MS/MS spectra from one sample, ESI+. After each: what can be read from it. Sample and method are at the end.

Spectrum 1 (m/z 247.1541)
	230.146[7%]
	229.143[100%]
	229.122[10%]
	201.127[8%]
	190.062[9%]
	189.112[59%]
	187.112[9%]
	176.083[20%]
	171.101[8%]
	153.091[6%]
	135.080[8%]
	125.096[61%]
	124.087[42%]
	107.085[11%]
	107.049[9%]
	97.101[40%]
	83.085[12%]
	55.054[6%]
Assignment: C12H23O5+; most likely C12H22O5 as [M+H]+. No structure assigned. Class: Hydroxy acids and derivatives. (p = 0.94). Retention 3.9 min.
Peak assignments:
  55.054 C4H7+
  83.085 C6H11+
  97.101 C7H13+
  107.049 C7H7O+
  107.085 C8H11+
  125.096 C8H13O+
  135.080 C9H11O+
  153.091 C9H13O2+ (C3H10O3 lost)
  171.101 C9H15O3+ (C3H8O2 lost)
  189.112 C9H17O4+ (C3H6O lost)
  229.143 C12H21O4+ (H2O lost)
Ranked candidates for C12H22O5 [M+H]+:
  0.49 9-(3-hydroxypropoxy)-9-oxononanoic acid, O=C(O)CCCCCCCC(=O)OCCCO
  0.15 9-(2-hydroxypropoxy)-9-oxononanoic acid, CC(O)COC(=O)CCCCCCCC(=O)O
  0.04 9-(1-hydroxypropan-2-yloxy)-9-oxononanoic acid, CC(CO)OC(=O)CCCCCCCC(=O)O
  0.32 something else

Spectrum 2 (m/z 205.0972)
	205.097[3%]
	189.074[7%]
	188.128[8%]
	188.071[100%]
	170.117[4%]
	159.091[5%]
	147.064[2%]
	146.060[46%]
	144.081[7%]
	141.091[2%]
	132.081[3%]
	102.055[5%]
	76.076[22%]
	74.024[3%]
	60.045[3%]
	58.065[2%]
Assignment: C11H13N2O2+; most likely C11H12N2O2 as [M+H]+. No structure assigned. (p = 0.97). Retention 0.6 min.
Peak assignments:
  102.055 C4H8NO2+
  144.081 C10H10N+ (CH3NO2 lost)
  146.060 C9H8NO+ (C2H5NO lost)
  159.091 C10H11N2+ (CH2O2 lost)
  188.071 C11H10NO2+ (NH3 lost)
  205.097 C11H13N2O2+ precursor
Ranked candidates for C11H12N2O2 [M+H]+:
  0.41 Tryptophan, NC(Cc1c[nH]c2ccccc12)C(=O)O
  0.05 2-(1H-indol-3-ylmethylamino)acetic acid, O=C(O)CNCc1c[nH]c2ccccc12
  0.54 something else

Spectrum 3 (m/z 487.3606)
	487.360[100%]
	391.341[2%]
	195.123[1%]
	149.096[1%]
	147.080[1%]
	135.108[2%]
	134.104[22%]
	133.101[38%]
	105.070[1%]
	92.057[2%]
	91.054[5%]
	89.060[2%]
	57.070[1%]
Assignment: C25H52NaO7+; most likely C25H52O7 as [M+Na]+. No structure assigned. Class: Organooxygen compounds. Another ion of the same compound would help confirm this. (p = 0.90). Retention 7.6 min.
Peak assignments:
  91.054 C7H7+
  133.101 C10H13+
  391.341 C22H47O5+ (C3H5NaO2 lost)
  487.360 C25H52NaO7+ precursor

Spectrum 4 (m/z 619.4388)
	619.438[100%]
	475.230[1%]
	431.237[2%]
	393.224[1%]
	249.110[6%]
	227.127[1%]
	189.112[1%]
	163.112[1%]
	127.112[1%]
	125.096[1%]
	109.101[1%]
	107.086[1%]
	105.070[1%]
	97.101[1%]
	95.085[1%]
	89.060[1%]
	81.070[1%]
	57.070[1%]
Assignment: C31H64NaO10+; most likely C31H64O10 as [M+Na]+. No structure assigned. Class: Organooxygen compounds. Another ion of the same compound would help confirm this. (p = 0.91). Retention 7.4 min.
Peak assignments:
  57.070 C4H9+
  81.070 C6H9+
  89.060 C4H9O2+
  95.085 C7H11+
  97.101 C7H13+
  105.070 C8H9+
  107.086 C8H11+
  109.101 C8H13+
  125.096 C8H13O+
  127.112 C8H15O+
  163.112 C11H15O+
  189.112 C9H17O4+
  227.127 C12H19O4+
  619.438 C31H64NaO10+ precursor

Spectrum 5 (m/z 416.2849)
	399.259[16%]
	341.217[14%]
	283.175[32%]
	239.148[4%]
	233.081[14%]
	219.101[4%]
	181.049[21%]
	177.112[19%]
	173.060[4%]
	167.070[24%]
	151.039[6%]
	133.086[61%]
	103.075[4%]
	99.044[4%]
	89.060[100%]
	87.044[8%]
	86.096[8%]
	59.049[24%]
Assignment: C18H42NO9+; most likely C18H38O9 as [M+NH4]+. No structure assigned. Class: Organooxygen compounds. (p = 0.94). Retention 3.2 min.
Peak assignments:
  59.049 C3H7O+
  87.044 C4H7O2+
  89.060 C4H9O2+
  103.075 C5H11O2+
  133.086 C6H13O3+
  151.039 C8H7O3+
  167.070 C9H11O3+
  173.060 C11H9O2+
  177.112 C8H17O4+
  181.049 C9H9O4+
  219.101 C13H15O3+
  239.148 C10H23O6+
  283.175 C12H27O7+
  341.217 C15H33O8+ (C3H9NO lost)
  399.259 C18H39O9+ (NH3 lost)
Ranked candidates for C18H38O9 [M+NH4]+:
  0.13 CC(O)COC(C)COCCOCCOCCOCCOCCOCCO (in silico)
  0.05 COCCOCCOCCOCCOCCOCCOCCOCCCO
  0.05 COCCOCCOCCOCCOCCOCCOCCOCCOC
  0.03 CC(CO)OCC(C)OCCOCCOCCOCCOCCOCCO (in silico)
  0.74 something else

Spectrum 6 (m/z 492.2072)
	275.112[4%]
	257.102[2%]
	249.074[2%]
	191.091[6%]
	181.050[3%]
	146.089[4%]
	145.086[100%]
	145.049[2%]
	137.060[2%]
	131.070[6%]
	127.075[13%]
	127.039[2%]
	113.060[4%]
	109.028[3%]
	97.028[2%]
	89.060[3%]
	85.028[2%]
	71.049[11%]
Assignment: C21H34NO12+; most likely C21H30O12 as [M+NH4]+. No structure assigned. (p = 0.91). Retention 3.5 min.
Peak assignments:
  71.049 C4H7O+
  127.075 C7H11O2+
  131.070 C6H11O3+
  145.086 C7H13O3+
  191.091 C8H15O5+

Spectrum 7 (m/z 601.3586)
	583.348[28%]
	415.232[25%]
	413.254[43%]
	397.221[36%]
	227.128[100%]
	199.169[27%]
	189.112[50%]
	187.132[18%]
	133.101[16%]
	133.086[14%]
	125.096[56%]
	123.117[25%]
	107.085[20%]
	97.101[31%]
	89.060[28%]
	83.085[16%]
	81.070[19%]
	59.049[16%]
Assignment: Composition C31H53O11+; not identified further. Another ion of the same compound would help confirm this. (p = 0.92). Retention 6.2 min.
Peak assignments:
  59.049 C3H7O+
  81.070 C6H9+
  83.085 C6H11+
  89.060 C4H9O2+
  97.101 C7H13+
  107.085 C8H11+
  123.117 C9H15+
  125.096 C8H13O+
  133.086 C6H13O3+
  133.101 C10H13+
  187.132 C10H19O3+
  189.112 C9H17O4+
  199.169 C12H23O2+
  227.128 C12H19O4+
  397.221 C21H33O7+
  413.254 C22H37O7+
  415.232 C21H35O8+
  583.348 C31H51O10+ (H2O lost)

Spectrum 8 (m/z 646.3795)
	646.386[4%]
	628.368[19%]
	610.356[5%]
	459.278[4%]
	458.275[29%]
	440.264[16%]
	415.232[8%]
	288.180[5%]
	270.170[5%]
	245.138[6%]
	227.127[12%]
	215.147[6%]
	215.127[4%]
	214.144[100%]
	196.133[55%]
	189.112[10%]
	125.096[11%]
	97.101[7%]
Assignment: Composition C32H56NO12+; not identified further. Class: Glycerolipids. (p = 0.98). Retention 5.3 min.
Peak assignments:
  97.101 C7H13+
  125.096 C8H13O+
  189.112 C9H17O4+
  196.133 C11H18NO2+
  214.144 C11H20NO3+
  215.127 C11H19O4+
  227.127 C12H19O4+
  245.138 C12H21O5+
  270.170 C14H24NO4+
  288.180 C14H26NO5+
  415.232 C21H35O8+
  440.264 C23H38NO7+
  458.275 C23H40NO8+
  610.356 C32H52NO10+ (2 H2O lost)
  628.368 C32H54NO11+ (H2O lost)
  646.386 C32H56NO12+ precursor

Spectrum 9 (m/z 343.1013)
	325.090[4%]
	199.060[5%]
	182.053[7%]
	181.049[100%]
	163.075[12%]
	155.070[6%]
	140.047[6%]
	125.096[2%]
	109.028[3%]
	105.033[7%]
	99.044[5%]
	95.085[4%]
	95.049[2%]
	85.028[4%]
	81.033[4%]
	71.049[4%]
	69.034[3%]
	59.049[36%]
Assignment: Composition C15H19O9+; not identified further. (p = 0.99). Retention 4.0 min.
Peak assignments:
  59.049 C3H7O+
  81.033 C5H5O+
  85.028 C4H5O2+
  95.085 C7H11+
  99.044 C5H7O2+
  105.033 C7H5O+
  155.070 C8H11O3+
  163.075 C10H11O2+
  181.049 C9H9O4+
  199.060 C9H11O5+
  325.090 C15H17O8+ (H2O lost)

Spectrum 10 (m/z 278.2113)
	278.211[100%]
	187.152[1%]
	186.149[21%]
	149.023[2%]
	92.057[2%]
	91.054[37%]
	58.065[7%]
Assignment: C17H28NO2+; most likely C17H28NO2 as [M]+. No structure assigned. Class: Benzene and substituted derivatives. (p = 0.91). Retention 3.3 min.
Peak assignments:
  58.065 C3H8N+
  91.054 C7H7+
  186.149 C10H20NO2+ (C7H8 lost)
  278.211 C17H28NO2+ precursor
Ranked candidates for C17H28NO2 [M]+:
  0.24 C[N+](C)(CCCCCCCC(=O)O)Cc1ccccc1 (in silico)
  0.76 something else

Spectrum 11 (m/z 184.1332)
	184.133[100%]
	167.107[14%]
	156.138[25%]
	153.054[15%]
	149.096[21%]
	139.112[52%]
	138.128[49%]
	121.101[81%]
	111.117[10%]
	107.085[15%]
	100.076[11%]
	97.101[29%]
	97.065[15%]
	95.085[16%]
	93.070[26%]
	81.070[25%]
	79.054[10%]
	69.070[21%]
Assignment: Composition C10H18NO2+; not identified further. (p = 1.00). Retention 3.3 min.
Peak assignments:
  69.070 C5H9+
  79.054 C6H7+
  81.070 C6H9+
  93.070 C7H9+ (C3H9NO2 lost)
  95.085 C7H11+ (C3H7NO2 lost)
  97.065 C6H9O+ (C4H9NO lost)
  97.101 C7H13+ (C3H5NO2 lost)
  100.076 C5H10NO+ (C5H8O lost)
  107.085 C8H11+ (C2H7NO2 lost)
  111.117 C8H15+ (C2H3NO2 lost)
  121.101 C9H13+ (CH5NO2 lost)
  138.128 C9H16N+ (CH2O2 lost)
  139.112 C9H15O+ (CH3NO lost)
  149.096 C10H13O+ (H2O + NH3 lost)
  156.138 C9H18NO+ (CO lost)
  167.107 C10H15O2+ (NH3 lost)
  184.133 C10H18NO2+ precursor

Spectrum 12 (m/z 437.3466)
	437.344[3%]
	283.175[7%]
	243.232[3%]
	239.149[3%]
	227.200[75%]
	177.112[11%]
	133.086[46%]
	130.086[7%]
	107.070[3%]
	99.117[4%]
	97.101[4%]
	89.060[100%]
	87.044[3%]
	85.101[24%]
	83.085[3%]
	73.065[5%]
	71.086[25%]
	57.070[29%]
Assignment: C23H49O7+; most likely C23H48O7 as [M+H]+. No structure assigned. Class: Organooxygen compounds. (p = 0.96). Retention 6.9 min.
Peak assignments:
  57.070 C4H9+
  71.086 C5H11+
  73.065 C4H9O+
  85.101 C6H13+
  89.060 C4H9O2+
  97.101 C7H13+
  99.117 C7H15+
  133.086 C6H13O3+
  177.112 C8H17O4+
  227.200 C14H27O2+
  283.175 C12H27O7+
  437.344 C23H49O7+ precursor
Ranked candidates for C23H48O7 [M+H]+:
  0.47 CCCCCCCCCCCOCCOCCOCCOCCOCCOCCO
  0.53 something else

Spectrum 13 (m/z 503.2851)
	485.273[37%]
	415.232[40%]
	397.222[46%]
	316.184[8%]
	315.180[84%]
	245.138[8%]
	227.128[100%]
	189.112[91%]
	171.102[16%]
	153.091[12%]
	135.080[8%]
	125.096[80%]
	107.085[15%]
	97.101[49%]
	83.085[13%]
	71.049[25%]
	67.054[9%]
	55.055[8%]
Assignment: Composition C25H43O10+; not identified further. (p = 0.96). Retention 5.9 min.
Peak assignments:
  55.055 C4H7+
  67.054 C5H7+
  71.049 C4H7O+
  83.085 C6H11+
  97.101 C7H13+
  107.085 C8H11+
  125.096 C8H13O+
  135.080 C9H11O+
  153.091 C9H13O2+
  171.102 C9H15O3+
  189.112 C9H17O4+
  227.128 C12H19O4+
  245.138 C12H21O5+
  315.180 C16H27O6+
  397.222 C21H33O7+
  415.232 C21H35O8+ (C4H8O2 lost)
  485.273 C25H41O9+ (H2O lost)

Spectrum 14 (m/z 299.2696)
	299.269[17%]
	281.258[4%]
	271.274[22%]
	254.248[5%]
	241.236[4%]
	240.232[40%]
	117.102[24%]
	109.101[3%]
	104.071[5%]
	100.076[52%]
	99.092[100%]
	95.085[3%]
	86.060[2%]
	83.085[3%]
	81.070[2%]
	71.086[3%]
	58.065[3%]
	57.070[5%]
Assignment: C17H35N2O2+; most likely C17H34N2O2 as [M+H]+. No structure assigned. (p = 0.93). Retention 6.1 min.
Peak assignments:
  57.070 C4H9+
  99.092 C5H11N2+
  100.076 C5H10NO+
  104.071 C4H10NO2+
  117.102 C5H13N2O+
  240.232 C15H30NO+ (C2H5NO lost)
  254.248 C16H32NO+ (CH3NO lost)
  271.274 C16H35N2O+ (CO lost)
  299.269 C17H35N2O2+ precursor
Ranked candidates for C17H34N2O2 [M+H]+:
  0.08 CCCCCCCCCCCC(=O)NCCCN(C)C=O (in silico)
  0.03 CCCCCCCCCCCC(=O)NCCCCNC=O (in silico)
  0.89 something else

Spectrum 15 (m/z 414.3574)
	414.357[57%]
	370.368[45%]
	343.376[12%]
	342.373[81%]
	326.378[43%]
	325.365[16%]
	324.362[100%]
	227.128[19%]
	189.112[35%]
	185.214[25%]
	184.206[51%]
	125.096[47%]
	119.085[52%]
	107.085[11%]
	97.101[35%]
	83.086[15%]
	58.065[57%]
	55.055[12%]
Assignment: Best ion formula, uncertain: C24H48NO4+. (p = 0.77). Retention 5.6 min.
Peak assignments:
  55.055 C4H7+
  58.065 C3H8N+
  83.086 C6H11+
  97.101 C7H13+
  107.085 C8H11+
  119.085 C9H11+
  125.096 C8H13O+
  184.206 C12H26N+
  189.112 C9H17O4+
  227.128 C12H19O4+
  324.362 C22H46N+ (C2H2O4 lost)
  326.378 C22H48N+ (C2O4 lost)
  342.373 C22H48NO+ (C2O3 lost)
  370.368 C23H48NO2+ (CO2 lost)
  414.357 C24H48NO4+ precursor

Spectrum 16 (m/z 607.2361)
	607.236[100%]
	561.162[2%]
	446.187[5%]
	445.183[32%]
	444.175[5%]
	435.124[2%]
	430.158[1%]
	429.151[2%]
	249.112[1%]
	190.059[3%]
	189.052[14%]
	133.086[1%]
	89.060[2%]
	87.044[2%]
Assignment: C28H40NaO13+; most likely C28H40O13 as [M+Na]+. No structure assigned. Class: Lignan glycosides. (p = 0.95). Retention 3.1 min.
Peak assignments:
  87.044 C4H7O2+
  89.060 C4H9O2+
  133.086 C6H13O3+
  189.052 C9H10NaO3+
  429.151 C21H26NaO8+
  435.124 C19H24NaO10+
  444.175 C22H29NaO8+•
  445.183 C22H30NaO8+
  607.236 C28H40NaO13+ precursor
Ranked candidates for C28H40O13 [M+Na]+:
  0.45 COc1cc(CC(CO)C(CO)Cc2cc(OC)c(OC3OC(CO)C(O)C(O)C3O)c(OC)c2)cc(OC)c1O
  0.04 COCC(Cc1cc(OC)c(O)c(OC)c1)C(COC1OC(CO)C(O)C(O)C1O)Cc1cc(O)c(O)c(OC)c1
  0.03 COc1cc(CC(CO)C(COC2OC(CO)C(O)C(O)C2O)Cc2cc(OC)c(O)c(OC)c2)cc(OC)c1O
  0.48 something else

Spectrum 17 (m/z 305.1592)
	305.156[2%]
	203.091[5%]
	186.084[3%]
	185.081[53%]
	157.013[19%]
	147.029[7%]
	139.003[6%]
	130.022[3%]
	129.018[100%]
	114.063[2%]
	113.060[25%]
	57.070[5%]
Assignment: C14H25O7+; most likely C14H24O7 as [M+H]+. No structure assigned. Class: Carboxylic acids and derivatives. (p = 0.95). Retention 8.2 min.
Peak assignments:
  57.070 C4H9+
  113.060 C6H9O2+
  129.018 C5H5O4+
  147.029 C5H7O5+
  157.013 C6H5O5+
  185.081 C9H13O4+
  203.091 C9H15O5+
  305.156 C14H25O7+ precursor

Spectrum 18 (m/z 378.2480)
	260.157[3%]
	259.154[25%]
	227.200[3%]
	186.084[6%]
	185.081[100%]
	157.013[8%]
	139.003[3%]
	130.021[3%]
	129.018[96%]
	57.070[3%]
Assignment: C18H32O7, seen as [M+NH4]+. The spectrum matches Tributyl citrate, CCCCOC(=O)CC(O)(CC(=O)OCCCC)C(=O)OCCCC (MSI level 2). (Organic acids and derivatives > Carboxylic acids and derivatives). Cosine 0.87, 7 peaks. Retention 7.0 min.
Peak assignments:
  57.070 C4H9+ from *CCCC
  129.018 C5H5O4+
  157.013 C6H5O5+
  185.081 C9H13O4+
  259.154 C13H23O5+

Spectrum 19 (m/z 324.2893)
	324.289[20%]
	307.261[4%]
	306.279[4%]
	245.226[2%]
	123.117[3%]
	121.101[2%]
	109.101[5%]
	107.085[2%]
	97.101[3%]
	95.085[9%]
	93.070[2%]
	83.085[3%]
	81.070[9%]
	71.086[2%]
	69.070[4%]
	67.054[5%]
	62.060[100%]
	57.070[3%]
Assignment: [M+H]+ of NAE 18:2, C20H37NO2. (p = 0.95). Retention 7.1 min.
Peak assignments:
  62.060 C2H8NO+
  67.054 C5H7+
  69.070 C5H9+
  81.070 C6H9+
  95.085 C7H11+
  109.101 C8H13+
  324.289 C20H38NO2+ precursor

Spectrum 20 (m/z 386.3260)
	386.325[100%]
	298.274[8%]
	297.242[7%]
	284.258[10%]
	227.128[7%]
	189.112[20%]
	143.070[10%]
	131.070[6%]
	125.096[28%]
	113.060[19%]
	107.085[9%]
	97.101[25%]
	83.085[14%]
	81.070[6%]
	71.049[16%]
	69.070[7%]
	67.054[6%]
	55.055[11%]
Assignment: Best ion formula, uncertain: C22H44NO4+. (p = 0.63). Retention 5.5 min.
Peak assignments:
  55.055 C4H7+
  67.054 C5H7+
  69.070 C5H9+
  71.049 C4H7O+
  81.070 C6H9+
  83.085 C6H11+
  97.101 C7H13+
  107.085 C8H11+
  113.060 C6H9O2+
  125.096 C8H13O+
  131.070 C6H11O3+
  143.070 C7H11O3+
  189.112 C9H17O4+
  284.258 C17H34NO2+
  297.242 C18H33O3+ (C4H11NO lost)
  298.274 C18H36NO2+ (C4H8O2 lost)
  386.325 C22H44NO4+ precursor

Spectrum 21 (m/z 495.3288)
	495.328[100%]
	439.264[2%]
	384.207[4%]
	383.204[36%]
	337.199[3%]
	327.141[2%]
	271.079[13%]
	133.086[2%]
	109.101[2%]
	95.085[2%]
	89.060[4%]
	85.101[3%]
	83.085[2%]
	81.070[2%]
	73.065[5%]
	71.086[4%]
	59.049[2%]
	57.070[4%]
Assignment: C26H48NaO7+; most likely C26H48O7 as [M+Na]+. No structure assigned. (p = 0.93). Retention 9.2 min.
Peak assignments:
  57.070 C4H9+
  59.049 C3H7O+
  71.086 C5H11+
  73.065 C4H9O+
  81.070 C6H9+
  83.085 C6H11+
  85.101 C6H13+
  95.085 C7H11+
  109.101 C8H13+
  271.079 C10H16NaO7+
  327.141 C14H24NaO7+
  337.199 C17H30NaO5+
  383.204 C18H32NaO7+
  495.328 C26H48NaO7+ precursor
Ranked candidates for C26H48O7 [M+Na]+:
  0.30 CCCCOC(=O)CC(O)(CC(=O)OCC(CC)CCCC)C(=O)OCC(CC)CCCC
  0.20 CCCCOC(=O)C(O)(CC(=O)OCC(CC)CCCC)CC(=O)OCC(CC)CCCC
  0.05 CCCCCCCCOC(=O)CC(O)(CC(=O)OCCCC)C(=O)OCCCCCCCC
  0.45 something else

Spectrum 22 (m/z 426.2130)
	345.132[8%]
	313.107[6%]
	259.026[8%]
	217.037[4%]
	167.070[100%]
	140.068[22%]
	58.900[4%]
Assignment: C21H32NO8+; most likely C21H28O8 as [M+NH4]+. No structure assigned. (p = 0.95). Retention 2.2 min.
Peak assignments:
  167.070 C9H11O3+
  313.107 C18H17O5+
Ranked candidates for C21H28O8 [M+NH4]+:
  0.15 CCOC(c1cc(OC)c(O)c(OC)c1)C(CO)c1cc(OC)c(O)c(OC)c1
  0.85 something else

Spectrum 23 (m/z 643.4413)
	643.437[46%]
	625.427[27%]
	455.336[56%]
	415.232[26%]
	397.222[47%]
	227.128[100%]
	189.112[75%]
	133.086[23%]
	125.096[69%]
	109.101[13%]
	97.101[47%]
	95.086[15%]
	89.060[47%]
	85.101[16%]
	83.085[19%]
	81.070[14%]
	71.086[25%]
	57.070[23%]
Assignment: Best ion formula, uncertain: C35H63O10+. (p = 0.58). Retention 8.6 min.
Peak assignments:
  57.070 C4H9+
  71.086 C5H11+
  81.070 C6H9+
  83.085 C6H11+
  85.101 C6H13+
  95.086 C7H11+
  97.101 C7H13+
  109.101 C8H13+
  125.096 C8H13O+
  189.112 C9H17O4+
  227.128 C12H19O4+
  397.222 C21H33O7+
  415.232 C21H35O8+
  455.336 C26H47O6+
  643.437 C35H63O10+ precursor

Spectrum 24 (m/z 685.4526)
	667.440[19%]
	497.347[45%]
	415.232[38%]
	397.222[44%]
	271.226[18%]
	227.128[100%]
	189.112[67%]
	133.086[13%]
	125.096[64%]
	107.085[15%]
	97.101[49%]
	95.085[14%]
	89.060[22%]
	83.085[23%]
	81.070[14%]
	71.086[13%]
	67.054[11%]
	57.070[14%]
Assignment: Composition C37H65O11+; not identified further. Another ion of the same compound would help confirm this. (p = 0.92). Retention 7.7 min.
Peak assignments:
  57.070 C4H9+
  67.054 C5H7+
  71.086 C5H11+
  81.070 C6H9+
  83.085 C6H11+
  95.085 C7H11+
  97.101 C7H13+
  107.085 C8H11+
  125.096 C8H13O+
  189.112 C9H17O4+
  227.128 C12H19O4+
  271.226 C16H31O3+
  397.222 C21H33O7+
  415.232 C21H35O8+
  497.347 C28H49O7+
  667.440 C37H63O10+ (H2O lost)

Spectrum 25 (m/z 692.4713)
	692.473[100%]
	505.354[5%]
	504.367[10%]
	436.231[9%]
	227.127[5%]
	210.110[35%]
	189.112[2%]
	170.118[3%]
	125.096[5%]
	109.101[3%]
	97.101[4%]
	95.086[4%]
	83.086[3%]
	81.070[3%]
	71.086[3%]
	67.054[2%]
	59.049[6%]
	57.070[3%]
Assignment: C37H67NNaO9+; most likely C37H67NO9 as [M+Na]+. No structure assigned. Class: Glycerolipids. (p = 0.96). Retention 8.8 min.
Peak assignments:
  57.070 C4H9+
  59.049 C3H7O+
  67.054 C5H7+
  71.086 C5H11+
  81.070 C6H9+
  83.086 C6H11+
  95.086 C7H11+
  97.101 C7H13+
  109.101 C8H13+
  125.096 C8H13O+
  170.118 C9H16NO2+
  189.112 C9H17O4+
  210.110 C9H17NNaO3+
  227.127 C12H19O4+
  436.231 C21H35NNaO7+
  692.473 C37H67NNaO9+ precursor
Ranked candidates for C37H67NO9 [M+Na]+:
  0.13 CCCCCCCCCCCCCCCC(=O)OCC(COC(=O)CCCCCCCC(N)=O)OC(=O)CCCCCCCC(=O)O (in silico)
  0.87 something else

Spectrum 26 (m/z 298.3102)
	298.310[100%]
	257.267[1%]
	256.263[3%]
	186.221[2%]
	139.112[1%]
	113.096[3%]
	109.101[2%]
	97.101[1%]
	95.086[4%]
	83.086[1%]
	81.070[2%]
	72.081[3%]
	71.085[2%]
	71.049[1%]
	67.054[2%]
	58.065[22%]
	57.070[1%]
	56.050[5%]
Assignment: C19H40NO+; most likely C19H40NO as [M]+. No structure assigned. (p = 0.82). Retention 5.3 min.
Peak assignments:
  56.050 C3H6N+
  57.070 C4H9+
  58.065 C3H8N+
  67.054 C5H7+
  71.049 C4H7O+
  71.085 C5H11+
  72.081 C4H10N+
  81.070 C6H9+
  83.086 C6H11+
  95.086 C7H11+
  97.101 C7H13+
  109.101 C8H13+
  113.096 C7H13O+
  139.112 C9H15O+
  186.221 C12H28N+
  256.263 C16H34NO+ (C3H6 lost)
  298.310 C19H40NO+ precursor
Ranked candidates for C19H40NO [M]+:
  0.21 CCCCCCCCCC[N+](C)(C)CCCCCC(C)=O (in silico)
  0.79 something else

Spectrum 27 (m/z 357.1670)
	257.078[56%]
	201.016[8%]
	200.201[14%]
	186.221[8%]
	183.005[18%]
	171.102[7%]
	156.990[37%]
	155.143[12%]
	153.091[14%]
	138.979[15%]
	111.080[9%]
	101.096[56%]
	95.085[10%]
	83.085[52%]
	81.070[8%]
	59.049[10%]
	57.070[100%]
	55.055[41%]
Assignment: C14H30O8P+; most likely C14H29O8P as [M+H]+. No structure assigned. (p = 0.87). Retention 5.0 min.
Peak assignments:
  55.055 C4H7+
  57.070 C4H9+
  59.049 C3H7O+
  81.070 C6H9+
  83.085 C6H11+
  95.085 C7H11+
  101.096 C6H13O+
  111.080 C7H11O+
  138.979 C2H4O5P+
  153.091 C9H13O2+
  155.143 C10H19O+
  156.990 C2H6O6P+
  171.102 C9H15O3+
  183.005 C4H8O6P+
  201.016 C4H10O7P+
  257.078 C8H18O7P+
Ranked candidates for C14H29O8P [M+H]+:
  0.15 CCCCOCCOP(=O)(OCCOCCCC)OCC(=O)O (in silico)
  0.85 something else

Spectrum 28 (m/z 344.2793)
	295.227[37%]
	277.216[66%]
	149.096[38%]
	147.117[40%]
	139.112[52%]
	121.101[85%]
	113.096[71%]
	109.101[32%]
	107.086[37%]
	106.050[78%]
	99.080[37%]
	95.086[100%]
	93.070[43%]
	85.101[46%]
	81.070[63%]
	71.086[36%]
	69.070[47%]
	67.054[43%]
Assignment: Composition C19H38NO4+; not identified further. (p = 1.00). Retention 7.1 min.
Peak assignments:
  67.054 C5H7+
  69.070 C5H9+
  71.086 C5H11+
  81.070 C6H9+
  85.101 C6H13+
  93.070 C7H9+
  95.086 C7H11+
  99.080 C6H11O+
  107.086 C8H11+
  109.101 C8H13+
  113.096 C7H13O+
  121.101 C9H13+
  139.112 C9H15O+
  147.117 C11H15+
  149.096 C10H13O+
  277.216 C18H29O2+ (CH9NO2 lost)
  295.227 C18H31O3+ (CH7NO lost)

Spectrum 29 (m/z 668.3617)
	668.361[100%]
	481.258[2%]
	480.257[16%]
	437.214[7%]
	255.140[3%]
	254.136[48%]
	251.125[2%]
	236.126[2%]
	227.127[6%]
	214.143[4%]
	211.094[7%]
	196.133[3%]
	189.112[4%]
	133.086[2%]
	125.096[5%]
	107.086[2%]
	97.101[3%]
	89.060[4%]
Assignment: C32H55NNaO12+; most likely C32H55NO12 as [M+Na]+. No structure assigned. Another ion of the same compound would help confirm this. (p = 0.91). Retention 5.3 min.
Peak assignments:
  89.060 C4H9O2+
  97.101 C7H13+
  107.086 C8H11+
  125.096 C8H13O+
  189.112 C9H17O4+
  196.133 C11H18NO2+
  211.094 C9H16NaO4+
  214.143 C11H20NO3+
  227.127 C12H19O4+
  236.126 C11H19NNaO3+
  254.136 C11H21NNaO4+
  437.214 C21H34NaO8+
  480.257 C23H39NNaO8+
  668.361 C32H55NNaO12+ precursor

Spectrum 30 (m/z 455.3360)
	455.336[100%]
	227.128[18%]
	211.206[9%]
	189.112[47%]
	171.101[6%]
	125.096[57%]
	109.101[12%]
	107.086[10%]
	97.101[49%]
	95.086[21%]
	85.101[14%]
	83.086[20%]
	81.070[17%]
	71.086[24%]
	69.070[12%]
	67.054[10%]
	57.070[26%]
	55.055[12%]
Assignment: Precursor ion composition C26H47O6+; no structure assigned. Retention 9.0 min.
Peak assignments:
  55.055 C4H7+
  57.070 C4H9+
  67.054 C5H7+
  69.070 C5H9+
  71.086 C5H11+
  81.070 C6H9+
  83.086 C6H11+
  85.101 C6H13+
  95.086 C7H11+
  97.101 C7H13+
  107.086 C8H11+
  109.101 C8H13+
  125.096 C8H13O+
  171.101 C9H15O3+
  189.112 C9H17O4+
  211.206 C14H27O+
  227.128 C12H19O4+
  455.336 C26H47O6+ precursor

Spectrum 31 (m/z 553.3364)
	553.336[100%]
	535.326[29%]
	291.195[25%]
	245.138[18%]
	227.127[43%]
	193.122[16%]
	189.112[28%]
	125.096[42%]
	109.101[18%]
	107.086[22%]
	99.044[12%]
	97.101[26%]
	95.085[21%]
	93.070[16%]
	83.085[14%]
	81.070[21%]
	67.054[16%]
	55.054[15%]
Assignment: The ion is best explained as C30H49O9+. Retention 6.3 min.
Peak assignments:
  55.054 C4H7+
  67.054 C5H7+
  81.070 C6H9+
  83.085 C6H11+
  93.070 C7H9+
  95.085 C7H11+
  97.101 C7H13+
  99.044 C5H7O2+
  107.086 C8H11+
  109.101 C8H13+
  125.096 C8H13O+
  189.112 C9H17O4+
  193.122 C12H17O2+
  227.127 C12H19O4+
  245.138 C12H21O5+
  291.195 C18H27O3+
  535.326 C30H47O8+ (H2O lost)
  553.336 C30H49O9+ precursor

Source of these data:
Source given for the study: built environment
Instrument: Q Exactive
Preparation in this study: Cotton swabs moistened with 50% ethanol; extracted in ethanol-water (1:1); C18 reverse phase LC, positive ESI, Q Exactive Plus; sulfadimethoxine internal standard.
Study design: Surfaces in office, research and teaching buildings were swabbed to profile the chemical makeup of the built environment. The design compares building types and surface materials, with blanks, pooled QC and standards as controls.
Surface location: garbage_can
Setting: research building
Extract: 50% ethanol
Material: metal surface swab
Method: C18 positive ESI Q Exactive Plus
Project: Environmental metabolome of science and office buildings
